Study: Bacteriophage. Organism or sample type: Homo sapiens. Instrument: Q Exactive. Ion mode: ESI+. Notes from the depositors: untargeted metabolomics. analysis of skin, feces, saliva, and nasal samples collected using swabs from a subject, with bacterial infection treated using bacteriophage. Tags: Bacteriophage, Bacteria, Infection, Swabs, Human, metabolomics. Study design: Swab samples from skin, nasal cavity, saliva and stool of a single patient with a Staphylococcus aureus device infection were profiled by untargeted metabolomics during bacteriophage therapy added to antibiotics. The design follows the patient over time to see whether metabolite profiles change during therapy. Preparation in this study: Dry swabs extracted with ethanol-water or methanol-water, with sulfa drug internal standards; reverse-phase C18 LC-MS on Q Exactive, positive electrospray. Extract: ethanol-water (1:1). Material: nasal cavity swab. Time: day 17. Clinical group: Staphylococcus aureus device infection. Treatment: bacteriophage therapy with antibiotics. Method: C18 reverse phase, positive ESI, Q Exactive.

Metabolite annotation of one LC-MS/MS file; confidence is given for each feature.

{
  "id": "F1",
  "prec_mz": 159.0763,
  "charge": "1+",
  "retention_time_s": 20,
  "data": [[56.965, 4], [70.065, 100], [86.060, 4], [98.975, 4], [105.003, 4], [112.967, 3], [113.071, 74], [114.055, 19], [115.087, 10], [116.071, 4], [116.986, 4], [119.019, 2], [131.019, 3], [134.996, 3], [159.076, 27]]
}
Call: C6H11N2O3+; most likely C6H10N2O3 as [M+H]+. No structure assigned. Class: Carboxylic acids and derivatives. (p = 0.85).
Peak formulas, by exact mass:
- 70.065 = C4H8N+ (C2H3NO3 lost)
- 113.071 = C5H9N2O+ (CH2O2 lost)
- 114.055 = C5H8NO2+ (CH3NO lost)
- 115.087 = C5H11N2O+ (CO2 lost)
- 159.076 = C6H11N2O3+ (precursor)
Structure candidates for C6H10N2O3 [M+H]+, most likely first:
- NC(CCCN=C=O)C(=O)O (in silico) (9%)
- 2-oxo-1,3-diazepane-4-carboxylic acid, O=C1NCCCC(C(=O)O)N1 (7%)
- not listed (84%)

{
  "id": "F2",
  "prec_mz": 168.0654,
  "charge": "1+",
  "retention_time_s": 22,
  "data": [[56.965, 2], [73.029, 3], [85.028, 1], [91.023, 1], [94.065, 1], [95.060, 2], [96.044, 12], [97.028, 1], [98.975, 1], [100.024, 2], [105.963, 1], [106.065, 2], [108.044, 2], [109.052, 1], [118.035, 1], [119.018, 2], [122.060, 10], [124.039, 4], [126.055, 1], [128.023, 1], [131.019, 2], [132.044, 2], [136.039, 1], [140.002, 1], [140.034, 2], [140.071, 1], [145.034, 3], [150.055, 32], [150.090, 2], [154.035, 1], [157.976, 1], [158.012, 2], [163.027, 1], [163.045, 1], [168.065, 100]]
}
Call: The ion is C8H10NO3+. (p = 0.98).
Peak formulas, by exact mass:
- 73.029 = C3H5O2+ (C5H5NO lost)
- 96.044 = C5H6NO+ (C3H4O2 lost)
- 106.065 = C7H8N+ (CH2O3 lost)
- 108.044 = C6H6NO+ (C2H4O2 lost)
- 122.060 = C7H8NO+ (CH2O2 lost)
- 124.039 = C6H6NO2+ (C2H4O lost)
- 126.055 = C6H8NO2+ (C2H2O lost)
- 132.044 = C8H6NO+ (2 H2O lost)
- 140.034 = C6H6NO3+ (C2H4 lost)
- 140.071 = C7H10NO2+ (CO lost)
- 150.055 = C8H8NO2+ (H2O lost)
- 168.065 = C8H10NO3+ (precursor)

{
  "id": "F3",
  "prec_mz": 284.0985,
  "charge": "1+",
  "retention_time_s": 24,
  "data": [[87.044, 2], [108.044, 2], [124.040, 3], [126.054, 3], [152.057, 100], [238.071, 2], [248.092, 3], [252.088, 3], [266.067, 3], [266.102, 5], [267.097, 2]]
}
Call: C10H14N5O5+; most likely C10H13N5O5 as [M+H]+. No structure assigned. (p = 0.95).
Peak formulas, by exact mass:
- 152.057 = C5H6N5O+
Structure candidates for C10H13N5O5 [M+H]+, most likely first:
- Crotonoside, Nc1nc(O)nc2c1ncn2C1OC(CO)C(O)C1O (10%)
- Guanosine, Nc1nc2c(ncn2C2OC(CO)C(O)C2O)c(=O)[nH]1 (5%)
- not listed (85%)

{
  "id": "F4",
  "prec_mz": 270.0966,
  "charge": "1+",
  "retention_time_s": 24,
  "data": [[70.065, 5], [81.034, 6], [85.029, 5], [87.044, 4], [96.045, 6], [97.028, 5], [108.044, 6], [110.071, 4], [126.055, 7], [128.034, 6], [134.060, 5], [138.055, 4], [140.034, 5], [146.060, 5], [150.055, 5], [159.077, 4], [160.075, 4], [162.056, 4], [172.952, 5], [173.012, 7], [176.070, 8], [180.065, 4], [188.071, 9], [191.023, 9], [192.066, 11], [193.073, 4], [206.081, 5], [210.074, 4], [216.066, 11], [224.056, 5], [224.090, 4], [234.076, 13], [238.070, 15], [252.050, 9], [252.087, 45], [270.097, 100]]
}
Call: The ion is C12H16NO6+. (p = 0.99).
Peak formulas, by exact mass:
- 70.065 = C4H8N+
- 81.034 = C5H5O+
- 85.029 = C4H5O2+
- 87.044 = C4H7O2+
- 96.045 = C5H6NO+
- 97.028 = C5H5O2+
- 108.044 = C6H6NO+
- 126.055 = C6H8NO2+
- 128.034 = C5H6NO3+
- 134.060 = C8H8NO+
- 138.055 = C7H8NO2+
- 140.034 = C6H6NO3+
- 146.060 = C9H8NO+
- 150.055 = C8H8NO2+
- 160.075 = C10H10NO+
- 176.070 = C10H10NO2+ (C2H6O4 lost)
- 180.065 = C9H10NO3+ (C3H6O3 lost)
- 188.071 = C11H10NO2+ (CH6O4 lost)
- 192.066 = C10H10NO3+ (C2H6O3 lost)
- 206.081 = C11H12NO3+ (CH2O2 + H2O lost)
- 216.066 = C12H10NO3+ (3 H2O lost)
- 224.056 = C10H10NO5+ (C2H6O lost)
- 234.076 = C12H12NO4+ (2 H2O lost)
- 238.070 = C11H12NO5+ (CH4O lost)
- 252.087 = C12H14NO5+ (H2O lost)
- 270.097 = C12H16NO6+ (precursor)

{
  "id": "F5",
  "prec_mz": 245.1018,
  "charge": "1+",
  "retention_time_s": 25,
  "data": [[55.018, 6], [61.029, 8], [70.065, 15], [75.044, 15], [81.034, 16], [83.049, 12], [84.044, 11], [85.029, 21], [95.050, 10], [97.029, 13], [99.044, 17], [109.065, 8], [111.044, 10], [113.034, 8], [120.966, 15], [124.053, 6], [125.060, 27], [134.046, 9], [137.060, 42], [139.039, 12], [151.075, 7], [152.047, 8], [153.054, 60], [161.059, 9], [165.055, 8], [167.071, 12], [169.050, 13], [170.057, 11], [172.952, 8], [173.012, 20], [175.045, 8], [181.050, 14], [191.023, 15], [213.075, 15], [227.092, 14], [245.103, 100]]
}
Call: Ion C11H17O6+; neutral C11H16O6, RDBE 4; structure open.
Peak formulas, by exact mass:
- 55.018 = C3H3O+
- 61.029 = C2H5O2+
- 75.044 = C3H7O2+
- 81.034 = C5H5O+
- 83.049 = C5H7O+
- 85.029 = C4H5O2+
- 95.050 = C6H7O+
- 97.029 = C5H5O2+
- 99.044 = C5H7O2+
- 109.065 = C7H9O+
- 111.044 = C6H7O2+
- 125.060 = C7H9O2+
- 137.060 = C8H9O2+
- 139.039 = C7H7O3+
- 151.075 = C9H11O2+ (C2H6O4 lost)
- 152.047 = C8H8O3+•
- 153.054 = C8H9O3+ (C3H8O3 lost)
- 161.059 = C10H9O2+ (CH8O4 lost)
- 165.055 = C9H9O3+ (C2H8O3 lost)
- 167.071 = C9H11O3+ (C2H6O3 lost)
- 169.050 = C8H9O4+ (C3H8O2 lost)
- 170.057 = C8H10O4+•
- 181.050 = C9H9O4+ (C2H8O2 lost)
- 213.075 = C10H13O5+ (CH4O lost)
- 227.092 = C11H15O5+ (H2O lost)
- 245.103 = C11H17O6+ (precursor)

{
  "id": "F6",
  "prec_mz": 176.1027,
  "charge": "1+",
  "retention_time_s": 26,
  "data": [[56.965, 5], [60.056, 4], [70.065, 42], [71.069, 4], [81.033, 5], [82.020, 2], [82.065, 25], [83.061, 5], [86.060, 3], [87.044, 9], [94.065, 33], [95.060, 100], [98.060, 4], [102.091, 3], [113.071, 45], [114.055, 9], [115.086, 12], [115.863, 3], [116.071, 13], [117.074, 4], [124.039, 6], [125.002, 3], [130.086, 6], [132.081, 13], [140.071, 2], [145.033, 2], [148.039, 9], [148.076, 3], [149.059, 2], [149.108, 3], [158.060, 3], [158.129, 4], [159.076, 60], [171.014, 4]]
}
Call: C6H14N3O3+; most likely C6H13N3O3 as [M+H]+. No structure assigned. (p = 0.93).
Peak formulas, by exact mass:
- 70.065 = C4H8N+
- 81.033 = C5H5O+ (CH9N3O2 lost)
- 82.065 = C5H8N+ (CH6N2O3 lost)
- 83.061 = C4H7N2+ (C2H7NO3 lost)
- 87.044 = C4H7O2+ (C2H7N3O lost)
- 95.060 = C5H7N2+ (CH7NO3 lost)
- 98.060 = C5H8NO+ (CH6N2O2 lost)
- 113.071 = C5H9N2O+ (CH5NO2 lost)
- 114.055 = C5H8NO2+ (CH6N2O lost)
- 115.086 = C5H11N2O+ (CH3NO2 lost)
- 116.071 = C5H10NO2+ (CH4N2O lost)
- 159.076 = C6H11N2O3+ (NH3 lost)
Structure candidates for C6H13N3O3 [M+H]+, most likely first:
- Citrulline, NC(=O)NCCCC(N)C(=O)O (26%)
- not listed (74%)

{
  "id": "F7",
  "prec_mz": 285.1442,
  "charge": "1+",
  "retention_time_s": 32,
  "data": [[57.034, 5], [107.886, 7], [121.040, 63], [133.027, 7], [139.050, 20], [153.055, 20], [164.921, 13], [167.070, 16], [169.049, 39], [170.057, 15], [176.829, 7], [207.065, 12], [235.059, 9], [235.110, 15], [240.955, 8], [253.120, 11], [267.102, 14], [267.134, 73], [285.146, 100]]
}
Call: Ion formula probably C13H21N2O5+. (p = 0.56).
Peak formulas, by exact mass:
- 57.034 = C3H5O+
- 121.040 = C6H5N2O+
- 139.050 = C6H7N2O2+
- 153.055 = C8H9O3+
- 167.070 = C9H11O3+
- 169.049 = C8H9O4+
- 170.057 = C8H10O4+•
- 207.065 = C11H11O4+ (C2H10N2O lost)
- 267.134 = C13H19N2O4+ (H2O lost)
- 285.146 = C13H21N2O5+ (precursor)
Structure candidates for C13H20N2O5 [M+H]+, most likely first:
- Cn1cc(CC(O)CCC2OCCCO2)c(=O)[nH]c1=O (13%)
- not listed (87%)

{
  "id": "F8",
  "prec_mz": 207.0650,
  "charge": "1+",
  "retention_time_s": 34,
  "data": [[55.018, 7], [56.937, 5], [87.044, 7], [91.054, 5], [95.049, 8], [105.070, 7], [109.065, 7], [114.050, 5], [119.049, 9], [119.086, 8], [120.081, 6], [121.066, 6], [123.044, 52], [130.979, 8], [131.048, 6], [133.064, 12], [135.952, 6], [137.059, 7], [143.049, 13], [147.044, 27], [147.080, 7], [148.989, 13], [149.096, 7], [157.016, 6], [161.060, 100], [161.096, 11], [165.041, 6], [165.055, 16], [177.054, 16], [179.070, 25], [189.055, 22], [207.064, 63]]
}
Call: The ion is C11H11O4+. (p = 1.00).
Peak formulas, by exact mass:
- 55.018 = C3H3O+
- 87.044 = C4H7O2+
- 91.054 = C7H7+
- 95.049 = C6H7O+
- 105.070 = C8H9+
- 109.065 = C7H9O+ (C4H2O3 lost)
- 119.049 = C8H7O+ (C3H4O3 lost)
- 119.086 = C9H11+ (C2O4 lost)
- 121.066 = C8H9O+ (C3H2O3 lost)
- 123.044 = C7H7O2+ (C4H4O2 lost)
- 131.048 = C9H7O+ (C2H4O3 lost)
- 133.064 = C9H9O+ (C2H2O3 lost)
- 137.059 = C8H9O2+ (C3H2O2 lost)
- 143.049 = C10H7O+ (CH2O2 + H2O lost)
- 147.044 = C9H7O2+ (C2H4O2 lost)
- 161.060 = C10H9O2+ (CH2O2 lost)
- 165.055 = C9H9O3+ (C2H2O lost)
- 177.054 = C10H9O3+ (CH2O lost)
- 179.070 = C10H11O3+ (CO lost)
- 189.055 = C11H9O3+ (H2O lost)
- 207.064 = C11H11O4+ (precursor)

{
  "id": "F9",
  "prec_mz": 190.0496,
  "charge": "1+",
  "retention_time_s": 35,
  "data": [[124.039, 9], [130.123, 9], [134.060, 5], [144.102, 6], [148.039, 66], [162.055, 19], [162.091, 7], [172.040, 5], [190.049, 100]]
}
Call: The ion is C10H8NO3+. (p = 0.99).
Peak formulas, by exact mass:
- 124.039 = C6H6NO2+ (C4H2O lost)
- 134.060 = C8H8NO+ (C2O2 lost)
- 148.039 = C8H6NO2+ (C2H2O lost)
- 162.055 = C9H8NO2+ (CO lost)
- 172.040 = C10H6NO2+ (H2O lost)
- 190.049 = C10H8NO3+ (precursor)
Structure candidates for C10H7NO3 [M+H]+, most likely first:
- 1-Acetylisatin, CC(=O)N1C(=O)C(=O)c2ccccc21 (22%)
- not listed (78%)

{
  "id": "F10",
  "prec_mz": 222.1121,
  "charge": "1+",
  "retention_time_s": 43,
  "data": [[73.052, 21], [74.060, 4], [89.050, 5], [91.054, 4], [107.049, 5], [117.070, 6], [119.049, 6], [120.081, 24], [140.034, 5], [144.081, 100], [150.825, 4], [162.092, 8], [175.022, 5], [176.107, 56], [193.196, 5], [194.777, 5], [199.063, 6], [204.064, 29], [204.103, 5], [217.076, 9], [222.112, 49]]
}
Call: C12H16NO3+; most likely C12H15NO3 as [M+H]+. No structure assigned. (p = 0.76).
Peak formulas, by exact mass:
- 91.054 = C7H7+
- 107.049 = C7H7O+
- 117.070 = C9H9+
- 119.049 = C8H7O+
- 120.081 = C8H10N+
- 140.034 = C6H6NO3+ (C6H10 lost)
- 144.081 = C10H10N+ (C2H6O3 lost)
- 162.092 = C10H12NO+ (C2H4O2 lost)
- 176.107 = C11H14NO+ (CH2O2 lost)
- 222.112 = C12H16NO3+ (precursor)
Structure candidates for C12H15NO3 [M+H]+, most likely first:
- 2-(2-oxopropylamino)-3-phenylpropanoic acid, CC(=O)CNC(Cc1ccccc1)C(=O)O (10%)
- not listed (90%)

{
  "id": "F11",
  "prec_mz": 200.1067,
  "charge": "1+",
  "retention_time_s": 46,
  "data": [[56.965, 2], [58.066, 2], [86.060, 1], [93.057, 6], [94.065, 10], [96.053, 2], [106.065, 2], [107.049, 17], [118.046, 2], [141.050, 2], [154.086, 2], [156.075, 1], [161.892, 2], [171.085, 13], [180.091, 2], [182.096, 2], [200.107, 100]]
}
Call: C13H14NO+; most likely C13H13NO as [M+H]+. No structure assigned. (p = 0.99).
Peak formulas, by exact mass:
- 58.066 = C3H8N+
- 86.060 = C4H8NO+
- 93.057 = C6H7N+•
- 94.065 = C6H8N+
- 106.065 = C7H8N+ (C6H6O lost)
- 107.049 = C7H7O+ (C6H7N lost)
- 182.096 = C13H12N+ (H2O lost)
- 200.107 = C13H14NO+ (precursor)

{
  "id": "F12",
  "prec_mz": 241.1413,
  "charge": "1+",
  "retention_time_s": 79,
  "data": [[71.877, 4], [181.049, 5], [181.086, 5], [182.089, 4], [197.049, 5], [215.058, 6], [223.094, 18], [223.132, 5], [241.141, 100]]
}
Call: Unknown.

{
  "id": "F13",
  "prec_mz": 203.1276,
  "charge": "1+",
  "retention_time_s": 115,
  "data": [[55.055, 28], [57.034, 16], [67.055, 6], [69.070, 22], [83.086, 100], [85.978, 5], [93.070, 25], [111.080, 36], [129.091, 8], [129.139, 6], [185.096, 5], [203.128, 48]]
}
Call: The ion is C10H19O4+. (p = 1.00).
Peak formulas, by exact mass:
- 55.055 = C4H7+
- 57.034 = C3H5O+
- 67.055 = C5H7+
- 69.070 = C5H9+
- 83.086 = C6H11+
- 93.070 = C7H9+
- 111.080 = C7H11O+ (C3H8O3 lost)
- 129.091 = C7H13O2+ (C3H6O2 lost)
- 203.128 = C10H19O4+ (precursor)
Structure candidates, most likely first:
- O=C(CCCCCCO)OCC(O)CO as [M+H-H2O]+ (in silico) (11%)
- 2,3-dihydroxypropyl hept-4-enoate, CCC=CCCC(=O)OCC(O)CO as [M+H]+ (4%)
- not listed (85%)

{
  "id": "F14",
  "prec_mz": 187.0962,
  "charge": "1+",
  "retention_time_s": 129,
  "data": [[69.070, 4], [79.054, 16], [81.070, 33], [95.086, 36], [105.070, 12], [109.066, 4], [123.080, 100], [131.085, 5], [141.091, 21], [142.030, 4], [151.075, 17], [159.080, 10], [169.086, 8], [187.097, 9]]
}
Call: C9H15O4+; most likely C9H14O4 as [M+H]+. No structure assigned. (p = 0.88).
Peak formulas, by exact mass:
- 79.054 = C6H7+
- 81.070 = C6H9+
- 95.086 = C7H11+ (C2H4O4 lost)
- 105.070 = C8H9+ (CH6O4 lost)
- 123.080 = C8H11O+ (CH2O2 + H2O lost)
- 141.091 = C8H13O2+ (CH2O2 lost)
- 151.075 = C9H11O2+ (2 H2O lost)
- 169.086 = C9H13O3+ (H2O lost)
- 187.097 = C9H15O4+ (precursor)

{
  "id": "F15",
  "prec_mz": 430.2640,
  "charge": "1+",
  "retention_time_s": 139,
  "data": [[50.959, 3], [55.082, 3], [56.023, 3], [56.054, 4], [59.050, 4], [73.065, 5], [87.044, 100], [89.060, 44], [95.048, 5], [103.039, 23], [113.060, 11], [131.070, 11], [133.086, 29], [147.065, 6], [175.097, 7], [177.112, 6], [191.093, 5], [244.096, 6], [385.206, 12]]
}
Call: C18H40NO10+; most likely C18H36O10 as [M+NH4]+. No structure assigned. (p = 0.95).
Peak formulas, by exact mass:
- 59.050 = C3H7O+
- 73.065 = C4H9O+
- 87.044 = C4H7O2+
- 89.060 = C4H9O2+
- 95.048 = C6H7O+
- 103.039 = C4H7O3+
- 113.060 = C6H9O2+
- 131.070 = C6H11O3+
- 133.086 = C6H13O3+
- 147.065 = C6H11O4+
- 175.097 = C8H15O4+
- 177.112 = C8H17O4+
- 385.206 = C16H33O10+ (C2H7N lost)
Structure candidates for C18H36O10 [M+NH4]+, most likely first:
- CC(=O)OCCOCCOCCOCCOCCOCCOCCOCCO (in silico) (19%)
- OCCOCCOCCOC=COCCOCCOCCOCCOCCO (4%)
- not listed (77%)

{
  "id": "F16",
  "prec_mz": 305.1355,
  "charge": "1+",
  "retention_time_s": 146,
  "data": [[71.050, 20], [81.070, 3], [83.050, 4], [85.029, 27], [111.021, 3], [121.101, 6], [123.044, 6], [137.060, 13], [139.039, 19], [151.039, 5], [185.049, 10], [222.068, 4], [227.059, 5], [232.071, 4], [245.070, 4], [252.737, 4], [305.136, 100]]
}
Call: C15H22NaO5+; most likely C15H22O5 as [M+Na]+. No structure assigned. Class: Prenol lipids. (p = 0.97).
Peak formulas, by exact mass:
- 71.050 = C4H7O+
- 81.070 = C6H9+
- 83.050 = C5H7O+
- 85.029 = C4H5O2+
- 121.101 = C9H13+
- 123.044 = C7H7O2+
- 137.060 = C8H9O2+
- 139.039 = C7H7O3+
- 151.039 = C8H7O3+
- 232.071 = C11H13NaO4+•
- 305.136 = C15H22NaO5+ (precursor)
Structure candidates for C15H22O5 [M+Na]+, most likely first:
- Octyl gallate, CCCCCCCCOC(=O)c1cc(O)c(O)c(O)c1 (21%)
- not listed (79%)

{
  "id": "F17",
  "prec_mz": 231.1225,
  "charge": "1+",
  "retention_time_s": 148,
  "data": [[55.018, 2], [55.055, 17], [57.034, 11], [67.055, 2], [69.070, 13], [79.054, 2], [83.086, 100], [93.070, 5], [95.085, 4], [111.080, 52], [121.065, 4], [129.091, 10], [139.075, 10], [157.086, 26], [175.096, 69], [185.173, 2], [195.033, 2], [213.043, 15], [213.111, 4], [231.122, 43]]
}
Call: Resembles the [M+H]+ spectrum of Suberyl glycine (O=C(O)CCCCCCC(=O)NCC(=O)O, m/z 232.1179); the precursor differs by +CH -N. 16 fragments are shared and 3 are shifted. Formula C11H18O5, [M+H]+. Treat the relationship as a lead only.
Peak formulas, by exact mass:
- 55.018 = C3H3O+
- 55.055 = C4H7+
- 67.055 = C5H7+
- 69.070 = C5H9+
- 79.054 = C6H7+
- 83.086 = C6H11+
- 93.070 = C7H9+
- 95.085 = C7H11+
- 111.080 = C7H11O+
- 121.065 = C8H9O+
- 129.091 = C7H13O2+
- 139.075 = C8H11O2+ (C3H8O3 lost)
- 157.086 = C8H13O3+ (C3H6O2 lost)
- 175.096 = C8H15O4+ (C3H4O lost)
- 213.111 = C11H17O4+ (H2O lost)
- 231.122 = C11H19O5+ (precursor)

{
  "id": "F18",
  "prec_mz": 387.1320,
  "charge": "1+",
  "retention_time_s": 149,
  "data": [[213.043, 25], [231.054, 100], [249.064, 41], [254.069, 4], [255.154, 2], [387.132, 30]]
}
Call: Unassigned.
